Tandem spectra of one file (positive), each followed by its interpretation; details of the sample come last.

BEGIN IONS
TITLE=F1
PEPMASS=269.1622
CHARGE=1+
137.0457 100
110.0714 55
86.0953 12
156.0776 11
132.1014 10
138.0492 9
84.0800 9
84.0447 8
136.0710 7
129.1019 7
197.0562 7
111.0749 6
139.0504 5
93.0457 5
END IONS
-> Likely formula C12H20N4O3 ([M+H]+, ion C12H21N4O3+). tR 0.6 min.
Peaks:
- 137.0457 C5H5N4O+
- 136.0710 C3H10N3O3+
- 132.1014 C6H14NO2+
- 129.1019 C6H13N2O+
- 110.0714 C5H8N3+
- 93.0457 C5H5N2+
- 86.0953 C5H12N+
- 84.0800 C5H10N+
- 84.0447 C4H6NO+
Chance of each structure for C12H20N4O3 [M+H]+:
- Histidinyl-Isoleucine, CCC(C)C(NC(=O)C(N)Cc1c[nH]cn1)C(=O)O: 12%
- Histidinyl-Leucine, CC(C)CC(NC(=O)C(N)Cc1c[nH]cn1)C(=O)O: 10%
- not listed: 78%

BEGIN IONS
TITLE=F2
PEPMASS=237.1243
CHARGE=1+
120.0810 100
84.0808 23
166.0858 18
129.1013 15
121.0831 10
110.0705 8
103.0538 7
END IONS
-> Likely formula C12H16N2O3 ([M+H]+, ion C12H17N2O3+). Likely class: Carboxylic acids and derivatives. tR 3.1 min.
Peaks:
- 166.0858 C9H12NO2+
- 129.1013 C6H13N2O+
- 120.0810 C8H10N+
- 103.0538 C8H7+
- 84.0808 C5H10N+

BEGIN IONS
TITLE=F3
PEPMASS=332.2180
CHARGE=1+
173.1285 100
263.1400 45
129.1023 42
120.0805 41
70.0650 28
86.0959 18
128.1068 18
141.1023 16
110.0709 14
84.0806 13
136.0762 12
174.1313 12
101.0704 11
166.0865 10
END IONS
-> Likely formula C15H29N3O5 ([M+H]+, ion C15H30N3O5+). tR 3.7 min.
Peaks:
- 173.1285 C8H17N2O2+
- 166.0865 C9H12NO2+
- 141.1023 C7H13N2O+
- 136.0762 C8H10NO+
- 129.1023 C6H13N2O+
- 128.1068 C7H14NO+
- 120.0805 C8H10N+
- 110.0709 C5H8N3+
- 101.0704 C4H9N2O+
- 86.0959 C5H12N+
- 84.0806 C5H10N+
- 70.0650 C4H8N+
Chance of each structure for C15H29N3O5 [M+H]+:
- Thr-Val-Ile, CCC(C)C(NC(=O)C(NC(=O)C(N)C(C)O)C(C)C)C(=O)O: 22%
- Thr-Val-Leu, CC(C)CC(NC(=O)C(NC(=O)C(N)C(C)O)C(C)C)C(=O)O: 12%
- not listed: 66%

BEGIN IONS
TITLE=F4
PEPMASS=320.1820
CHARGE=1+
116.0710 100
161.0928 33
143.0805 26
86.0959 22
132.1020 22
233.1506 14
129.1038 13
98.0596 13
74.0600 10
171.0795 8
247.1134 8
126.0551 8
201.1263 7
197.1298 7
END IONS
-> Likely formula C13H25N3O6 ([M+H]+, ion C13H26N3O6+). tR 3.0 min.
Peaks:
- 197.1298 C10H17N2O2+
- 171.0795 C12H11O+
- 161.0928 C6H13N2O3+
- 143.0805 C6H11N2O2+
- 132.1020 C6H14NO2+
- 126.0551 C6H8NO2+
- 116.0710 C5H10NO2+
- 98.0596 C5H8NO+
- 86.0959 C5H12N+
- 74.0600 C3H8NO+
Chance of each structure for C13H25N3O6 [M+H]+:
- Ser-Thr-Ile, CCC(C)C(NC(=O)C(NC(=O)C(N)CO)C(C)O)C(=O)O: 11%
- Ser-Thr-Leu, CC(C)CC(NC(=O)C(NC(=O)C(N)CO)C(C)O)C(=O)O: 10%
- not listed: 79%

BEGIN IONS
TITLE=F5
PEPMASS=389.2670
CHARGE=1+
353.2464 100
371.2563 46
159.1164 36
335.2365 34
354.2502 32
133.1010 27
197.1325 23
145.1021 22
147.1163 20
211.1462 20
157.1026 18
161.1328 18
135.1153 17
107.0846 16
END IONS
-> The ion is C24H37O4+. tR 5.0 min.
Peaks:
- 371.2563 C24H35O3+
- 353.2464 C24H33O2+
- 335.2365 C24H31O+
- 211.1462 C16H19+
- 197.1325 C15H17+
- 161.1328 C12H17+
- 159.1164 C12H15+
- 147.1163 C11H15+
- 145.1021 C11H13+
- 135.1153 C10H15+
- 133.1010 C10H13+
- 107.0846 C8H11+

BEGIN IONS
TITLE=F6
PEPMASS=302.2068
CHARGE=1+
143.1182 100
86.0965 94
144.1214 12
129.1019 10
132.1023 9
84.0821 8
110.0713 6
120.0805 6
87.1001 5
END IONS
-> Likely formula C14H27N3O4 ([M+H]+, ion C14H28N3O4+). tR 4.0 min.
Peaks:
- 143.1182 C7H15N2O+
- 132.1023 C6H14NO2+
- 129.1019 C6H13N2O+
- 120.0805 C8H10N+
- 110.0713 C5H8N3+
- 86.0965 C5H12N+
- 84.0821 C5H10N+
Chance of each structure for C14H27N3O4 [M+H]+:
- Gly-Ile-Ile, CCC(C)C(NC(=O)C(NC(=O)CN)C(C)CC)C(=O)O: 17%
- Gly-Leu-Ile, CCC(C)C(NC(=O)C(CC(C)C)NC(=O)CN)C(=O)O: 5%
- Gly-Ile-Leu, CCC(C)C(NC(=O)CN)C(=O)NC(CC(C)C)C(=O)O: 4%
- not listed: 74%

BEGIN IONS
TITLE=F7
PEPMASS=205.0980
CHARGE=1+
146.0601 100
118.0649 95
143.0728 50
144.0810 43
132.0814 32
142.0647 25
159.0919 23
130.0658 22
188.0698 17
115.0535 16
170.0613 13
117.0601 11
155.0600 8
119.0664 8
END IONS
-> [M+H]+ of Tryptophan (C11H12N2O2); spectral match. NC(Cc1c[nH]c2ccccc12)C(=O)O. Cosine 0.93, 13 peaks. tR 3.0 min.
Peaks:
- 188.0698 C11H10NO2+
- 170.0613 C11H8NO+
- 159.0919 C10H11N2+ tryptophan immonium
- 146.0601 C9H8NO+
- 144.0810 C10H10N+
- 142.0647 C10H8N+
- 132.0814 C9H10N+ (piece *Cc1c[nH]c2ccccc12)
- 130.0658 C9H8N+ indolylmethyl (quinolinium)
- 118.0649 C8H8N+ (piece *c1c[nH]c2ccccc12)
- 115.0535 C9H7+

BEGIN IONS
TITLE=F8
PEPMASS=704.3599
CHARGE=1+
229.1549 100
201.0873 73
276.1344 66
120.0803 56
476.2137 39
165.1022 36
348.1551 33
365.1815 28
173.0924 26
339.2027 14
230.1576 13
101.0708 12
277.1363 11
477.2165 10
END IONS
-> Likely formula C33H49N7O10 ([M+H]+, ion C33H50N7O10+). Likely class: Polypeptides. tR 4.2 min.
Peaks:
- 476.2137 C22H30N5O7+
- 229.1549 C11H21N2O3+
- 173.0924 C7H13N2O3+
- 165.1022 C9H13N2O+
- 120.0803 C8H10N+
- 101.0708 C4H9N2O+

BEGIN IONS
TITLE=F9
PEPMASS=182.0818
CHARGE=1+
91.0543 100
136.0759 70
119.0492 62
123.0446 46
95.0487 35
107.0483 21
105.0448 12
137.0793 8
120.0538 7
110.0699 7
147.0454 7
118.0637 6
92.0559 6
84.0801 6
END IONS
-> [M+H]+, C9H11NO3, NC(Cc1ccc(O)cc1)C(=O)O, Tyrosine [level 2]. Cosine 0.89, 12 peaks. tR 0.4 min.
Peaks:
- 136.0759 C8H10NO+ tyrosine immonium
- 123.0446 C7H7O2+
- 119.0492 C8H7O+
- 118.0637 C8H8N+
- 107.0483 C7H7O+ hydroxybenzyl
- 95.0487 C6H7O+ (piece *c1ccc(O)cc1)
- 91.0543 C7H7+ benzyl/tropylium

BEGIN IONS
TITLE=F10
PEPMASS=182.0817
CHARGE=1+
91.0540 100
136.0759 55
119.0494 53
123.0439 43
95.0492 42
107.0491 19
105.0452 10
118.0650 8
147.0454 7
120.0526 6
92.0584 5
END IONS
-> C9H11NO3, seen as [M+H]+. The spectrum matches Tyrosine, C(c1ccc(O)cc1)C(N)C(=O)O (MSI level 2). Regioisomers cannot be ruled out by MS2. tR 0.5 min.
Peaks:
- 136.0759 C8H10NO+ tyrosine immonium
- 123.0439 C7H7O2+
- 119.0494 C8H7O+
- 118.0650 C8H8N+
- 107.0491 C7H7O+ hydroxybenzyl
- 95.0492 C6H7O+ (piece *c1ccc(O)cc1)
- 91.0540 C7H7+ benzyl/tropylium

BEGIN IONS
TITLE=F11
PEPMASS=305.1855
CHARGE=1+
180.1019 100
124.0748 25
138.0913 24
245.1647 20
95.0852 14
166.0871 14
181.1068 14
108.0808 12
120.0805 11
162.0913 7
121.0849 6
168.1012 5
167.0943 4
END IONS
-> The ion is C17H25N2O3+. tR 4.5 min.
Peaks:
- 245.1647 C15H21N2O+
- 180.1019 C10H14NO2+
- 168.1012 C9H14NO2+
- 166.0871 C9H12NO2+
- 162.0913 C10H12NO+
- 138.0913 C8H12NO+
- 124.0748 C7H10NO+
- 121.0849 C5H13O3+
- 120.0805 C8H10N+
- 108.0808 C7H10N+
- 95.0852 C7H11+

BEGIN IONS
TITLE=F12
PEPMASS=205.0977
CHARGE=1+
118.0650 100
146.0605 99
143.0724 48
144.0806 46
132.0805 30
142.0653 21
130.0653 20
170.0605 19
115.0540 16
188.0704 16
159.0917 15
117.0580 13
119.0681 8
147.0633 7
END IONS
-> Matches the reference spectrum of Tryptophan. Formula C11H12N2O2, ion [M+H]+, structure NC(Cc1c[nH]c2ccccc12)C(=O)O. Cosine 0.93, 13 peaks. tR 3.1 min.
Peaks:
- 188.0704 C11H10NO2+
- 170.0605 C11H8NO+
- 159.0917 C10H11N2+ tryptophan immonium
- 146.0605 C9H8NO+
- 144.0806 C10H10N+
- 142.0653 C10H8N+
- 132.0805 C9H10N+ (piece *Cc1c[nH]c2ccccc12)
- 130.0653 C9H8N+ indolylmethyl (quinolinium)
- 118.0650 C8H8N+ (piece *c1c[nH]c2ccccc12)
- 115.0540 C9H7+

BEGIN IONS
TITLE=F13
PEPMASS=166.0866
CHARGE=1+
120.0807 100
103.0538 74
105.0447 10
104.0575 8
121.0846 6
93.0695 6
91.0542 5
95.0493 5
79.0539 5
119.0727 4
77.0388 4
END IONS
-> [M+H]+, C9H11NO2, NC(Cc1ccccc1)C(=O)O, Phenylalanine [level 2]. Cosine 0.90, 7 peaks. tR 1.1 min.
Peaks:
- 120.0807 C8H10N+ phenylalanine immonium
- 103.0538 C8H7+
- 95.0493 C6H7O+
- 93.0695 C7H9+ (piece *Cc1ccccc1)
- 91.0542 C7H7+ benzyl/tropylium
- 79.0539 C6H7+ (piece *c1ccccc1)

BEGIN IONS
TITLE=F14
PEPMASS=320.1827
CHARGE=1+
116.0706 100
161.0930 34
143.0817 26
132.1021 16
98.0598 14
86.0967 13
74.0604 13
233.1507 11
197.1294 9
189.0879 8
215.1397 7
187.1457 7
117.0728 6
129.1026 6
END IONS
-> Likely formula C13H25N3O6 ([M+H]+, ion C13H26N3O6+). tR 3.1 min.
Peaks:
- 215.1397 C10H19N2O3+
- 197.1294 C10H17N2O2+
- 161.0930 C6H13N2O3+
- 143.0817 C6H11N2O2+
- 132.1021 C6H14NO2+
- 129.1026 C6H13N2O+
- 116.0706 C5H10NO2+
- 98.0598 C5H8NO+
- 86.0967 C5H12N+
- 74.0604 C3H8NO+
Chance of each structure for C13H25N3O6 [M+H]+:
- Ser-Thr-Ile, CCC(C)C(NC(=O)C(NC(=O)C(N)CO)C(C)O)C(=O)O: 11%
- Ser-Thr-Leu, CC(C)CC(NC(=O)C(NC(=O)C(N)CO)C(C)O)C(=O)O: 10%
- not listed: 79%

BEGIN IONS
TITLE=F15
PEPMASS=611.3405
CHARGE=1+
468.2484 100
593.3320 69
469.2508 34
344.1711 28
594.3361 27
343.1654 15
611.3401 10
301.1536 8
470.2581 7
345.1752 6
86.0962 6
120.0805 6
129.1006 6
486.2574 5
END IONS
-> Likely formula C33H46N4O7 ([M+H]+, ion C33H47N4O7+). tR 4.7 min.
Peaks:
- 611.3401 C33H47N4O7+ precursor
- 593.3320 C33H45N4O6+
- 470.2581 C26H36N3O5+
- 301.1536 C17H21N2O3+
- 129.1006 C6H13N2O+
- 120.0805 C8H10N+
- 86.0962 C5H12N+
Chance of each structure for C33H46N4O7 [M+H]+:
- CCC1C(C=C2NC(Cc3[nH]c(CC4NC(=O)C(C(C)O)=C4C)c(C)c3CCC(=O)O)=C(CCC(=O)O)C2C)NC(=O)C1C: 6%
- CC=C1C(O)NC(Cc2[nH]c(C=c3[nH]c(=C(O)C4NC(=O)C(C)C4CC)c(C)c3CCC(=O)O)c(CCC(=O)O)c2C)C1C: 6%
- not listed: 88%

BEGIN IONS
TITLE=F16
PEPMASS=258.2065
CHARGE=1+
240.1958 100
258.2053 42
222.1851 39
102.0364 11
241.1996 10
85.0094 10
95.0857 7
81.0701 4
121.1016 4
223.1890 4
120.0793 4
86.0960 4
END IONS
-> Likely formula C14H27NO3 ([M+H]+, ion C14H28NO3+). tR 4.0 min.
Peaks:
- 258.2053 C14H28NO3+ precursor
- 240.1958 C14H26NO2+
- 222.1851 C14H24NO+
- 121.1016 C9H13+
- 120.0793 C8H10N+
- 95.0857 C7H11+
- 86.0960 C5H12N+
- 81.0701 C6H9+
Chance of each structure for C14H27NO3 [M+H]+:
- CC1NC(CCCCCCCC(=O)O)CCC1O: 21%
- not listed: 79%

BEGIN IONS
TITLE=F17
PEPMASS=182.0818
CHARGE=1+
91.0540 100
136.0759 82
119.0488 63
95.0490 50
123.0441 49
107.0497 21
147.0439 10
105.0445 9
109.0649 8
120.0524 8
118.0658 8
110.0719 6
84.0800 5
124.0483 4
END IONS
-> Level 2: Tyrosine | C9H11NO3 | [M+H]+ | NC(Cc1ccc(O)cc1)C(=O)O. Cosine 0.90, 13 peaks. tR 0.4 min.
Peaks:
- 147.0439 C9H7O2+
- 136.0759 C8H10NO+ tyrosine immonium
- 123.0441 C7H7O2+
- 119.0488 C8H7O+
- 118.0658 C8H8N+
- 109.0649 C7H9O+ (piece *Cc1ccc(O)cc1)
- 107.0497 C7H7O+ hydroxybenzyl
- 95.0490 C6H7O+ (piece *c1ccc(O)cc1)
- 91.0540 C7H7+ benzyl/tropylium

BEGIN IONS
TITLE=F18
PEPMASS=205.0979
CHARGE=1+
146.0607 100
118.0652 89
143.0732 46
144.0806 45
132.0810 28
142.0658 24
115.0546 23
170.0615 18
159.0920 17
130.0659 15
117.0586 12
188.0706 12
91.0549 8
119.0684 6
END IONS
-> Level 2: Tryptophan | C11H12N2O2 | [M+H]+ | NC(Cc1c[nH]c2ccccc12)C(=O)O. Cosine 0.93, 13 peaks. tR 3.1 min.
Peaks:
- 188.0706 C11H10NO2+
- 159.0920 C10H11N2+ tryptophan immonium
- 146.0607 C9H8NO+
- 144.0806 C10H10N+
- 142.0658 C10H8N+
- 132.0810 C9H10N+ (piece *Cc1c[nH]c2ccccc12)
- 130.0659 C9H8N+ indolylmethyl (quinolinium)
- 118.0652 C8H8N+ (piece *c1c[nH]c2ccccc12)
- 115.0546 C9H7+
- 91.0549 C7H7+

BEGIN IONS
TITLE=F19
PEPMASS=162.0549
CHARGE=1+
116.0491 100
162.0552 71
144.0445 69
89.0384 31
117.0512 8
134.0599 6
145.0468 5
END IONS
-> Likely formula C9H7NO2 ([M+H]+, ion C9H8NO2+). Likely class: Quinolines and derivatives. tR 3.8 min.
Peaks:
- 162.0552 C9H8NO2+ precursor
- 144.0445 C9H6NO+
- 134.0599 C8H8NO+
- 116.0491 C8H6N+
- 89.0384 C7H5+

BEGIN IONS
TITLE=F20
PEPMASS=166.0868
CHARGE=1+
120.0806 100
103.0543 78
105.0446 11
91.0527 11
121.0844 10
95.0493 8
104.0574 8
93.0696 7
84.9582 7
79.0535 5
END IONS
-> Phenylalanine, C9H11NO2, [M+H]+, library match (level 2). SMILES NC(Cc1ccccc1)C(=O)O. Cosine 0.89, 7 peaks. tR 1.7 min.
Peaks:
- 120.0806 C8H10N+ phenylalanine immonium
- 103.0543 C8H7+
- 95.0493 C6H7O+
- 93.0696 C7H9+ (piece *Cc1ccccc1)
- 91.0527 C7H7+ benzyl/tropylium
- 79.0535 C6H7+ (piece *c1ccccc1)

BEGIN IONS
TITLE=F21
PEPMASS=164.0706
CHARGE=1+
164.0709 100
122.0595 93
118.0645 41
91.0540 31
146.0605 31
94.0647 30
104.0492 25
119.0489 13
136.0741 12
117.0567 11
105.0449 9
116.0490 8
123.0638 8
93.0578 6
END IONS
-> Likely formula C9H9NO2 ([M+H]+, ion C9H10NO2+). tR 3.9 min.
Peaks:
- 164.0709 C9H10NO2+ precursor
- 146.0605 C9H8NO+
- 136.0741 C8H10NO+
- 122.0595 C7H8NO+
- 119.0489 C8H7O+
- 118.0645 C8H8N+
- 116.0490 C8H6N+
- 104.0492 C7H6N+
- 94.0647 C6H8N+
- 91.0540 C7H7+
Chance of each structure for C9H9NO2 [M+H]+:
- O=C1CCc2cccc(O)c2N1: 25%
- 5-hydroxy-3,4-dihydro-2(1h)-quinolinone, O=C1CCc2c(O)cccc2N1: 11%
- O=C1CCc2cc(O)ccc2N1: 6%
- not listed: 58%

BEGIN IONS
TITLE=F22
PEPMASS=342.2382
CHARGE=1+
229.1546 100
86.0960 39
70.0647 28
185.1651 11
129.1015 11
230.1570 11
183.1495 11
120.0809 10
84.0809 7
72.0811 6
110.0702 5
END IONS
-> [M+H]+ of C17H31N3O4. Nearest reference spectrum diprotin A, CCC(C)C(N)C(=O)N1CCCC1C(=O)NC(C(=O)O)C(C)CC; the fit is partial, so an isomer is as likely. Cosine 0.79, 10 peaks. tR 4.1 min.
Peaks:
- 229.1546 C11H21N2O3+
- 183.1495 C10H19N2O+
- 129.1015 C6H13N2O+
- 86.0960 C5H12N+
- 84.0809 C5H10N+
- 72.0811 C4H10N+
- 70.0647 C4H8N+

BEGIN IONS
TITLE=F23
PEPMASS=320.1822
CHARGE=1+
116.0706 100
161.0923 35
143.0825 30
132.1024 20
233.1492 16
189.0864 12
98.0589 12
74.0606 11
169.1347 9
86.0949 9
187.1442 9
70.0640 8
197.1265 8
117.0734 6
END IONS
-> Likely formula C13H25N3O6 ([M+H]+, ion C13H26N3O6+). Likely class: Carboxylic acids and derivatives. tR 3.0 min.
Peaks:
- 233.1492 C10H21N2O4+
- 197.1265 C10H17N2O2+
- 189.0864 C7H13N2O4+
- 187.1442 C9H19N2O2+
- 169.1347 C9H17N2O+
- 161.0923 C6H13N2O3+
- 143.0825 C6H11N2O2+
- 132.1024 C6H14NO2+
- 116.0706 C5H10NO2+
- 98.0589 C5H8NO+
- 86.0949 C5H12N+
- 74.0606 C3H8NO+
- 70.0640 C4H8N+
Chance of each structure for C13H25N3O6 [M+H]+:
- Ser-Thr-Ile, CCC(C)C(NC(=O)C(NC(=O)C(N)CO)C(C)O)C(=O)O: 11%
- Ser-Thr-Leu, CC(C)CC(NC(=O)C(NC(=O)C(N)CO)C(C)O)C(=O)O: 10%
- not listed: 79%

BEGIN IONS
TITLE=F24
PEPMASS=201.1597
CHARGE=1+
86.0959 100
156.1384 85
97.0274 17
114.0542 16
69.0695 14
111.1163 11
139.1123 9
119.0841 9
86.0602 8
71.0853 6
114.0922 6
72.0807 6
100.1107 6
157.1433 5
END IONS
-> The ion is C10H21N2O2+. tR 4.2 min.
Peaks:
- 156.1384 C9H18NO+
- 139.1123 C9H15O+
- 119.0841 C9H11+
- 114.0922 C6H12NO+
- 114.0542 C5H8NO2+
- 111.1163 C8H15+
- 100.1107 C6H14N+
- 97.0274 C5H5O2+
- 86.0959 C5H12N+
- 86.0602 C4H8NO+
- 72.0807 C4H10N+
- 71.0853 C5H11+
- 69.0695 C5H9+

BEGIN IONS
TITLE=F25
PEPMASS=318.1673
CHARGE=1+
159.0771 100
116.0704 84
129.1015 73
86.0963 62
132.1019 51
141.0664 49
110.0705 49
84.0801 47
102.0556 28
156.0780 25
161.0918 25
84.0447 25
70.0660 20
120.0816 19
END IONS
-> Likely formula C13H23N3O6 ([M+H]+, ion C13H24N3O6+). tR 3.2 min.
Peaks:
- 161.0918 C6H13N2O3+
- 159.0771 C6H11N2O3+
- 141.0664 C6H9N2O2+
- 132.1019 C6H14NO2+
- 129.1015 C6H13N2O+
- 120.0816 C8H10N+
- 116.0704 C5H10NO2+
- 110.0705 C5H8N3+
- 102.0556 C4H8NO2+
- 86.0963 C5H12N+
- 84.0801 C5H10N+
- 84.0447 C4H6NO+
- 70.0660 C4H8N+
Chance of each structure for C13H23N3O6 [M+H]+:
- Asp-Ala-Ile, CCC(C)C(NC(=O)C(C)NC(=O)C(N)CC(=O)O)C(=O)O: 13%
- Asp-Ala-Leu, CC(C)CC(NC(=O)C(C)NC(=O)C(N)CC(=O)O)C(=O)O: 3%
- not listed: 84%

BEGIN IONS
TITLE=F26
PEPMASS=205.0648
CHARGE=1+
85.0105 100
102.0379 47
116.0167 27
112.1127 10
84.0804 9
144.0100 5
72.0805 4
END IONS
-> Likely formula C7H12N2O3S ([M+H]+, ion C7H13N2O3S+). Likely class: Carboxylic acids and derivatives. tR 0.5 min.
Peaks:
- 144.0100 C5H6NO2S+
- 116.0167 C4H6NOS+
- 102.0379 C4H8NS+
- 85.0105 C4H5S+
- 84.0804 C5H10N+
- 72.0805 C4H10N+
Chance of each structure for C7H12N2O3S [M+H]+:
- C=CSCC(N)C(=O)NCC(=O)O (in silico): 18%
- 2-[(2-methyl-1,3-thiazolidine-4-carbonyl)amino]acetic acid, CC1NC(C(=O)NCC(=O)O)CS1: 6%
- not listed: 76%

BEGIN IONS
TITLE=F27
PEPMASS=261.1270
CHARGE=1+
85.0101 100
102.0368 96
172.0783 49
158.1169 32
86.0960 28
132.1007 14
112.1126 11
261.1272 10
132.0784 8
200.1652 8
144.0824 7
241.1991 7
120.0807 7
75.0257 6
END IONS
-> Likely formula C11H20N2O3S ([M+H]+, ion C11H21N2O3S+). tR 4.0 min.
Peaks:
- 261.1272 C11H21N2O3S+ precursor
- 172.0783 C8H14NOS+
- 158.1169 C8H16NO2+
- 144.0824 C7H14NS+
- 132.1007 C6H14NO2+
- 132.0784 C9H10N+
- 120.0807 C8H10N+
- 112.1126 C7H14N+
- 102.0368 C4H8NS+
- 86.0960 C5H12N+
- 85.0101 C4H5S+
- 75.0257 C3H7S+

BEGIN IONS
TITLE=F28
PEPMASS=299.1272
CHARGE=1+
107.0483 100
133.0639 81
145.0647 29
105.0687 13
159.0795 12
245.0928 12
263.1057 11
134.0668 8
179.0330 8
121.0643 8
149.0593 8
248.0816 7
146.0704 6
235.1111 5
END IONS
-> Formula C18H18O4, ion [M+H]+. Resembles Enterolactone (c1c(O)cccc1CC1C(=O)OCC1Cc1cccc(O)c1) but not peak for peak; possibly an isomer. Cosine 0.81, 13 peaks. tR 4.7 min.
Peaks:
- 263.1057 C18H15O2+
- 245.0928 C18H13O+
- 235.1111 C17H15O+
- 159.0795 C11H11O+
- 149.0593 C9H9O2+
- 145.0647 C10H9O+
- 133.0639 C9H9O+
- 121.0643 C8H9O+
- 107.0483 C7H7O+
- 105.0687 C8H9+

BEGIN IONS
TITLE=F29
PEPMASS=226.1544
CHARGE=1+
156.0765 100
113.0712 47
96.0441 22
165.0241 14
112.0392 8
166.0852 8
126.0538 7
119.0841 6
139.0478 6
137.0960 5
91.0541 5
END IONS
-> Likely formula C11H19N3O2 ([M+H]+, ion C11H20N3O2+). tR 4.1 min.
Peaks:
- 166.0852 C9H12NO2+
- 156.0765 C6H10N3O2+
- 139.0478 C6H7N2O2+
- 137.0960 C9H13O+
- 126.0538 C6H8NO2+
- 119.0841 C9H11+
- 113.0712 C5H9N2O+
- 112.0392 C5H6NO2+
- 96.0441 C5H6NO+
- 91.0541 C7H7+
Chance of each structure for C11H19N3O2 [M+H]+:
- CCCC(C)C1(CC)C(=N)NC(O)=NC1=O: 38%
- not listed: 62%

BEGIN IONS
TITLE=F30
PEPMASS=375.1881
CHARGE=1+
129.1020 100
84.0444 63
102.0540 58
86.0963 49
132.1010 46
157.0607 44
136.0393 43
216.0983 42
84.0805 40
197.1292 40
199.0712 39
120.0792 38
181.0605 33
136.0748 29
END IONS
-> Likely formula C15H26N4O7 ([M+H]+, ion C15H27N4O7+). tR 3.3 min.
Peaks:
- 199.0712 C8H11N2O4+
- 197.1292 C10H17N2O2+
- 181.0605 C8H9N2O3+
- 157.0607 C6H9N2O3+
- 136.0748 C8H10NO+
- 136.0393 C7H6NO2+
- 132.1010 C6H14NO2+
- 129.1020 C6H13N2O+
- 120.0792 C8H10N+
- 102.0540 C4H8NO2+
- 86.0963 C5H12N+
- 84.0805 C5H10N+
- 84.0444 C4H6NO+

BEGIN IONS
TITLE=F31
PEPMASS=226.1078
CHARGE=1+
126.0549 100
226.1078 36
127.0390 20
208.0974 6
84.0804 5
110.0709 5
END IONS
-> Likely formula C11H15NO4 ([M+H]+, ion C11H16NO4+). tR 3.3 min.
Peaks:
- 226.1078 C11H16NO4+ precursor
- 208.0974 C11H14NO3+
- 127.0390 C6H7O3+
- 126.0549 C6H8NO2+
- 84.0804 C5H10N+
Chance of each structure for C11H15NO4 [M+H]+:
- 5-(3-hydroxy-2-methyl-4-oxo-1-pyridinyl)pentanoic acid, Cc1c(O)c(=O)ccn1CCCCC(=O)O: 22%
- not listed: 78%

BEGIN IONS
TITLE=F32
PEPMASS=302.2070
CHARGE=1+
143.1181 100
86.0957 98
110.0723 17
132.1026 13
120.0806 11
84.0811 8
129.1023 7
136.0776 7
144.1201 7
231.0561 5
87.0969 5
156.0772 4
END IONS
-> Likely formula C14H27N3O4 ([M+H]+, ion C14H28N3O4+). tR 4.1 min.
Peaks:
- 143.1181 C7H15N2O+
- 132.1026 C6H14NO2+
- 129.1023 C6H13N2O+
- 120.0806 C8H10N+
- 86.0957 C5H12N+
- 84.0811 C5H10N+
Chance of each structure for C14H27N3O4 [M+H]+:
- Gly-Ile-Ile, CCC(C)C(NC(=O)C(NC(=O)CN)C(C)CC)C(=O)O: 17%
- Gly-Leu-Ile, CCC(C)C(NC(=O)C(CC(C)C)NC(=O)CN)C(=O)O: 5%
- Gly-Ile-Leu, CCC(C)C(NC(=O)CN)C(=O)NC(CC(C)C)C(=O)O: 4%
- not listed: 74%

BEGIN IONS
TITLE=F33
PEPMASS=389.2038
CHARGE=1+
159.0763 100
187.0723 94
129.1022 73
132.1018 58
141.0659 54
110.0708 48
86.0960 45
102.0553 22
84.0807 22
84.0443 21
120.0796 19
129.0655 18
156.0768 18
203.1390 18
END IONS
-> Likely formula C16H28N4O7 ([M+H]+, ion C16H29N4O7+). tR 3.5 min.
Peaks:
- 203.1390 C9H19N2O3+
- 159.0763 C6H11N2O3+
- 156.0768 C6H10N3O2+
- 141.0659 C6H9N2O2+
- 132.1018 C6H14NO2+
- 129.1022 C6H13N2O+
- 129.0655 C5H9N2O2+
- 120.0796 C8H10N+
- 110.0708 C5H8N3+
- 102.0553 C4H8NO2+
- 86.0960 C5H12N+
- 84.0807 C5H10N+
- 84.0443 C4H6NO+

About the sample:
Organism: Rattus norvegicus
Instrument: impact
Method: C18 reversed-phase UHPLC, positive mode, Bruker maXis Impact
Material: cecal content
Accession: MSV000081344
